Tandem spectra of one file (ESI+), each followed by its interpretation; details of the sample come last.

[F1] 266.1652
72.081 [59] [C4H10N+]  73.085 [4]  195.092 [57] [C13H11N2+]  196.095 [8]  209.107 [11] [C14H13N2+]  266.165 [100] [precursor]
ID: Putatively Mirtazapine (C17H19N3, [M+H]+): CN1CCN2c3ncccc3Cc3ccccc3C2C1 A positional isomer or stereoisomer could give the same spectrum. Compound class: Organoheterocyclic compounds > Piperazinoazepines. Elutes at 2.5 min.

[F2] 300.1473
184.016 [14] [C8H7ClNO2+ (*C(=O)c1cc(Cl)c(N)cc1OC)]  227.058 [100] [C10H12ClN2O2+ (*CCNC(=O)c1cc(Cl)c(N)cc1OC)]  228.062 [13]  229.055 [26]  300.147 [23] [precursor]
ID: Neutral formula C14H22ClN3O2 ([M+H]+); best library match Metoclopramide, SMILES CCN(CC)CCNC(=O)c1cc(Cl)c(N)cc1OC. Class: Benzenoids / Benzene and substituted derivatives. Elutes at 2.6 min.

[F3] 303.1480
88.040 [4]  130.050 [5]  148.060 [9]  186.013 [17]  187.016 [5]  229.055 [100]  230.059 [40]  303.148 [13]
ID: Not annotated. Elutes at 2.6 min.

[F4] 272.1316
81.070 [7] [C6H9+]  91.055 [8] [C7H7+]  93.070 [100] [C7H9+]  94.074 [9]  105.070 [7] [C8H9+]  107.086 [14] [C8H11+]  125.042 [11] [C7H9S+]  133.101 [75] [C10H13+]
134.105 [8]  149.096 [9] [C10H13O+]  151.112 [19] [C10H15O+]  168.138 [9] [C10H18NO+]  214.090 [7] [C10H16NO2S+]  272.131 [74] [precursor]
ID: Tentative composition C13H22NO3S+. Elutes at 2.8 min.

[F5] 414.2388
58.066 [2] [C3H8N+]  70.066 [10] [C4H8N+]  97.076 [4] [C5H9N2+]  98.084 [26]  101.108 [12] [C5H13N2+]  111.092 [4] [C6H11N2+]  113.108 [20] [C6H13N2+]  114.115 [8]
147.044 [3] [C9H7O2+]  155.118 [15] [C8H15N2O+]  165.055 [3] [C9H9O3+]  265.155 [51] [C14H21N2O3+]  266.158 [9]  414.239 [100] [precursor]
ID: Cc1cccc(C)c1NC(=O)CN1CCN(CC(O)COc2ccccc2O)CC1 or a close isomer (C23H31N3O4, [M+H]+). Class: Phenol ethers. Elutes at 3.1 min.
Ranked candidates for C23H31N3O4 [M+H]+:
Cc1cccc(C)c1NC(=O)CN1CCN(CC(O)COc2ccccc2O)CC1 30%
Cc1cccc(C)c1NC(=O)CN1CCN(CC(O)COc2ccc(O)cc2)CC1 (in silico) 11%
something else 59%

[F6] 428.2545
58.066 [3] [C3H8N+]  70.066 [10] [C4H8N+]  97.077 [10] [C5H9N2+]  98.084 [33]  101.108 [12] [C5H13N2+]  111.092 [11] [C6H11N2+]  113.108 [21] [C6H13N2+]  114.115 [5]
155.118 [29] [C8H15N2O+]  179.070 [9] [C10H11O3+]  279.170 [37] [C15H23N2O3+ (*CN1CCN(CC(O)COc2ccccc2OC)CC1)]  280.174 [6]  304.202 [4] [C17H26N3O2+ (*CC(O)CN1CCN(CC(=O)Nc2c(C)cccc2C)CC1)]  428.254 [100] [precursor]
ID: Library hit: Ranolazine; C24H33N3O4; [M+H]+; COc1ccccc1OCC(O)CN1CCN(CC(=O)Nc2c(C)cccc2C)CC1. Belongs to Phenol ethers. Elutes at 3.3 min.

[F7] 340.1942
81.071 [26] [C6H9+]  90.977 [20]  93.070 [87] [C7H9+]  95.086 [30] [C7H11+]  105.070 [29] [C8H9+]  119.086 [23] [C9H11+]  133.101 [23] [C10H13+]  145.101 [41] [C11H13+]
159.117 [36] [C12H15+]  161.133 [100] [C12H17+]  201.164 [33] [C15H21+]  214.090 [34] [C10H16NO2S+]  219.174 [29] [C15H23O+]  340.194 [82] [precursor]
ID: Ion formula C18H30NO3S+; adduct and structure open. Elutes at 3.8 min.

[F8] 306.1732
57.071 [42] [C4H9+]  69.071 [43] [C5H9+]  71.086 [73] [C5H11+]  73.029 [6] [C3H5O2+]  90.977 [5]  105.001 [100] [C3H5O2S+]  111.117 [16] [C8H15+]  113.133 [9] [C8H17+]
130.032 [7] [C5H8NOS+]  148.043 [9] [C5H10NO2S+]  177.022 [45] [C6H9O4S+]  178.025 [4]  194.048 [14] [C6H12NO4S+]  306.174 [10] [precursor]
ID: C14H28NO4S+; most likely C14H27NO4S as [M+H]+. No structure assigned. Class: Carboxylic acids and derivatives. Elutes at 3.8 min.
Ranked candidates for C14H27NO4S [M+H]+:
CCCCC(CC)COC(=O)CCSCC(N)C(=O)O (in silico) 18%
CC(C)CCCCCOC(=O)CCSCC(N)C(=O)O (in silico) 3%
CCCCCCCCOC(=O)CCSCC(N)C(=O)O (in silico) 3%
something else 76%

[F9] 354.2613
80.981 [4]  145.020 [5]  160.184 [5]  233.190 [21] [C16H25O+]  234.194 [6]  354.261 [100] [precursor]
ID: Ion formula C18H37NNaO4+; adduct and structure open. This ion alone may not settle the call. Elutes at 3.9 min.

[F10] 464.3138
67.055 [15] [C5H7+]  81.071 [9] [C6H9+]  84.081 [11] [C5H10N+]  95.086 [12] [C7H11+]  98.985 [8] [H4O4P+]  109.101 [8] [C8H13+]  173.022 [8] [C3H10O6P+]  216.786 [8]
292.300 [100] [C20H38N+]  293.303 [27]  310.310 [61] [C20H40NO+]  311.314 [15]  446.302 [13]  464.313 [12] [precursor]
ID: [M+H]+ of LPE O-18:2, C23H46NO6P. Elutes at 5.5 min.

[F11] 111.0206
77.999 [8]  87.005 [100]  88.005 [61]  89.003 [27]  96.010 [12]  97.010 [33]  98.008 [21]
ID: No annotation. Elutes at 5.7 min.

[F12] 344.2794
57.071 [11] [C4H9+]  60.045 [25] [C2H6NO+]  69.071 [6] [C5H9+]  80.949 [7]  83.086 [8] [C6H11+]  88.040 [7] [C3H6NO2+]  90.977 [27]  91.889 [13]
104.144 [7]  106.050 [100] [C3H8NO3+]  116.899 [6]  119.086 [14] [C9H11+]  206.782 [6]  225.813 [6]
ID: Ion formula C19H38NO4+; adduct and structure open. Class: Carboxylic acids and derivatives. Elutes at 5.9 min.

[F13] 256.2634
57.071 [5] [C4H9+]  61.936 [2]  71.086 [4] [C5H11+]  73.946 [3]  74.061 [3] [C3H8NO+]  88.076 [15] [C4H10NO+]  95.889 [3]  102.092 [8] [C5H12NO+]
140.068 [4]  145.994 [3]  256.263 [100] [precursor]
ID: Palmitamide, CCCCCCCCCCCCCCCC(N)=O or a close isomer (C16H33NO, [M+H]+). Class: Fatty Acyls. Elutes at 6.4 min.
Ranked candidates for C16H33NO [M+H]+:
Palmitamide, CCCCCCCCCCCCCCCC(N)=O 90%
something else 10%

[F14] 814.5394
86.097 [13] [C5H12N+]  93.070 [10] [C7H9+]  120.966 [73]  128.094 [7]  130.056 [7]  164.008 [58]  184.073 [100] [C5H15NO4P+]  253.058 [7]
337.914 [7]  346.121 [8] [C18H21NO4P+]  349.212 [9]  385.078 [7]  700.973 [9]  743.334 [8]
ID: Formula only (level 4): ion C47H77NO8P+; adduct uncertain. Elutes at 6.6 min.

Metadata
Organism or sample type: Homo sapiens
Instrument: Q Exactive
Study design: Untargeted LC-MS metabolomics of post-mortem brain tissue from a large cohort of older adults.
Sample: material: brain tissue
Dataset: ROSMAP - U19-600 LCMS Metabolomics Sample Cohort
Keywords: brain
